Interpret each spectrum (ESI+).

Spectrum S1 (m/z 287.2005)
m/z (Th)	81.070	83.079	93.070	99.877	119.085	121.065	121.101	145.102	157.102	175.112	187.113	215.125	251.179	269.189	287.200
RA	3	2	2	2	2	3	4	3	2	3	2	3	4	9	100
C19H27O2+; most likely C19H26O2 as [M+H]+. No structure assigned. Class: Steroids and steroid derivatives. tR 172 s.
Structure candidates for C19H26O2 [M+H]+, most likely first: CC12CCCC1C1CCC3CC(=O)C=CC3(C)C1C(=O)C2: 13%; CC12CCCC1C1=CC=C3CC(O)CC(=O)C3(C)C1CC2: 6%; not listed: 81%
Fragment ions: 81.070: C6H9+; 93.070: C7H9+ (C12H18O2 lost); 119.085: C9H11+ (C10H16O2 lost); 121.065: C8H9O+ (C11H18O lost); 121.101: C9H13+ (C10H14O2 lost); 145.102: C11H13+ (C8H14O2 lost); 157.102: C12H13+ (C7H14O2 lost); 175.112: C12H15O+ (C7H12O lost); 251.179: C19H23+ (2 H2O lost); 269.189: C19H25O+ (H2O lost); 287.200: C19H27O2+ (precursor)

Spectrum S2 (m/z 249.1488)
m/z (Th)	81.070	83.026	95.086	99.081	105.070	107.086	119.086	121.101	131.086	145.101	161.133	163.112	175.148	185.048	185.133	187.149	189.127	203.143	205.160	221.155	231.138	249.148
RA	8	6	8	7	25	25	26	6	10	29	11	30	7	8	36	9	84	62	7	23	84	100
The ion is C15H21O3+. Class: Prenol lipids. tR 177 s.
Fragment ions: 81.070: C6H9+ (C9H12O3 lost); 95.086: C7H11+ (C8H10O3 lost); 99.081: C6H11O+ (C9H10O2 lost); 105.070: C8H9+ (C7H12O3 lost); 107.086: C8H11+ (C7H10O3 lost); 119.086: C9H11+ (C6H10O3 lost); 121.101: C9H13+ (C6H8O3 lost); 131.086: C10H11+ (C5H10O3 lost); 145.101: C11H13+ (C4H8O3 lost); 163.112: C11H15O+ (C4H6O2 lost); 175.148: C13H19+ (C2H2O3 lost); 185.133: C14H17+ (CH2O2 + H2O lost); 189.127: C13H17O+ (C2H4O2 lost); 203.143: C14H19O+ (CH2O2 lost); 205.160: C14H21O+ (CO2 lost); 231.138: C15H19O2+ (H2O lost); 249.148: C15H21O3+ (precursor)

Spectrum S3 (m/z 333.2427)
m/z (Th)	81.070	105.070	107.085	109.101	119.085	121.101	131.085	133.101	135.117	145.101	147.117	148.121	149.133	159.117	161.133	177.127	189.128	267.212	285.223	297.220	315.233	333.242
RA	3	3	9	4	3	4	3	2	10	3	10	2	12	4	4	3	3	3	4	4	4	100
The ion is C21H33O3+. Class: Steroids and steroid derivatives. tR 175 s.
Fragment ions: 81.070: C6H9+; 105.070: C8H9+; 107.085: C8H11+; 109.101: C8H13+; 119.085: C9H11+; 121.101: C9H13+; 131.085: C10H11+; 133.101: C10H13+; 135.117: C10H15+ (C11H18O3 lost); 145.101: C11H13+ (C10H20O3 lost); 147.117: C11H15+ (C10H18O3 lost); 149.133: C11H17+ (C10H16O3 lost); 159.117: C12H15+ (C9H18O3 lost); 161.133: C12H17+ (C9H16O3 lost); 177.127: C12H17O+ (C9H16O2 lost); 189.128: C13H17O+ (C8H16O2 lost); 297.220: C21H29O+ (2 H2O lost); 315.233: C21H31O2+ (H2O lost); 333.242: C21H33O3+ (precursor)

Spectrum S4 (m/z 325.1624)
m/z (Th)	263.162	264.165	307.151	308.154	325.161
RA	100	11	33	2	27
C15H26NaO6+; most likely C15H26O6 as [M+Na]+. No structure assigned. tR 177 s.
Fragment ions: 263.162: C14H24NaO3+ (CH2O3 lost); 307.151: C15H24NaO5+ (H2O lost); 325.161: C15H26NaO6+ (precursor)

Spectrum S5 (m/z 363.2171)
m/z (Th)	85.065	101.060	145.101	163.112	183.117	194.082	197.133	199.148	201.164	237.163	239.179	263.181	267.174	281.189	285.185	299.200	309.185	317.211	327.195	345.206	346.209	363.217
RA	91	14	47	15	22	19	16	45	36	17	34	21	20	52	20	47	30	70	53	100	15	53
C21H31O5+; most likely C21H30O5 as [M+H]+. No structure assigned. Class: Steroids and steroid derivatives. tR 172 s.
Structure candidates for C21H30O5 [M+H]+, most likely first: 5beta-Dihydroaldosterone, CC12CCC(=O)CC1CCC1C2C(O)CC2(C=O)C(C(=O)CO)CCC12: 10%; CC(=O)C1CCC2C3CCC4CC(=O)CCC4(C)C3C(O)CC12C(=O)O: 5%; not listed: 85%
Fragment ions: 85.065: C5H9O+; 101.060: C5H9O2+; 145.101: C11H13+; 163.112: C11H15O+; 183.117: C14H15+ (C7H16O5 lost); 197.133: C15H17+ (C6H14O5 lost); 199.148: C15H19+ (C6H12O5 lost); 201.164: C15H21+ (C6H10O5 lost); 237.163: C18H21+ (C3H10O5 lost); 239.179: C18H23+ (C3H8O5 lost); 267.174: C19H23O+ (C2H8O4 lost); 281.189: C20H25O+ (CH6O4 lost); 285.185: C19H25O2+ (C2H6O3 lost); 299.200: C20H27O2+ (CH2O2 + H2O lost); 309.185: C21H25O2+ (3 H2O lost); 317.211: C20H29O3+ (CH2O2 lost); 327.195: C21H27O3+ (2 H2O lost); 345.206: C21H29O4+ (H2O lost); 363.217: C21H31O5+ (precursor)

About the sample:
Source: Rattus
Mass spectrometer: Q Exactive
Preparation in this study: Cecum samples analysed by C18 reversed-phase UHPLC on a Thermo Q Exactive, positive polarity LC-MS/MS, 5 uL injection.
Material: cecum
Method: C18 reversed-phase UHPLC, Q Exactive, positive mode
Dataset: SEED - Rat Cecum
Keywords: SEED, CMI, rat, cecum
MassIVE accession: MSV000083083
